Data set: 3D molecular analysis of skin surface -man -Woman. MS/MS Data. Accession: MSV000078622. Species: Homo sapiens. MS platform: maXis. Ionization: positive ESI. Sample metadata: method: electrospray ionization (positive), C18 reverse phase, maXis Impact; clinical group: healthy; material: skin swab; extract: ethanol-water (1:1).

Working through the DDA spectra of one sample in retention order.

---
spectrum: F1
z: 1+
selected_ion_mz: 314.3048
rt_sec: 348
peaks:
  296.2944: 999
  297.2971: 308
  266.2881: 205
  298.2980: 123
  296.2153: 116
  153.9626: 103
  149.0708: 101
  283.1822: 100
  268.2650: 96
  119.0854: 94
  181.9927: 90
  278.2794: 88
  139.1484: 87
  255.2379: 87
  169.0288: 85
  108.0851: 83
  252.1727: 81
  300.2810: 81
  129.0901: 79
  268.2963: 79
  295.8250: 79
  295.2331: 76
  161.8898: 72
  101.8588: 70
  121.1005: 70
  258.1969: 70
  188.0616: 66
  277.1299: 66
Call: The ion is C19H40NO2+.
Ranked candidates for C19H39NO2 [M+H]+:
- 2-(methylamino)octadec-4-ene-1,3-diol, CCCCCCCCCCCCCC=CC(O)C(CO)NC, p=0.15
- something else, p=0.85
Peak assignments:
- 119.0854: C9H11+ loss of C10H29NO2
- 121.1005: C9H13+ loss of C10H27NO2
- 129.0901: C7H13O2+ loss of C12H27N
- 139.1484: C10H19+ loss of C9H21NO2
- 268.2650: C17H34NO+ loss of C2H6O
- 296.2944: C19H38NO+ loss of H2O

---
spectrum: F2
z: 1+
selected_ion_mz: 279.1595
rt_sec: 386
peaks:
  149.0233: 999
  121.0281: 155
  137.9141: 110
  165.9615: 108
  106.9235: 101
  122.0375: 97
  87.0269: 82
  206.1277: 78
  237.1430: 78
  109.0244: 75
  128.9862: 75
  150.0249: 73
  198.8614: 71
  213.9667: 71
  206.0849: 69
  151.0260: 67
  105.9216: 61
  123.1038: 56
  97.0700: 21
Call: The ion is C16H23O4+.
Ranked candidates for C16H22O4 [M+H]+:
- Dibutyl phthalate, CCCCOC(=O)c1ccccc1C(=O)OCCCC, p=0.43
- Diisobutyl phthalate, CC(C)COC(=O)c1ccccc1C(=O)OCC(C)C, p=0.04
- something else, p=0.53
Peak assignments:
- 121.0281: C7H5O2+ loss of C9H18O2
- 149.0233: C8H5O3+ loss of C8H18O
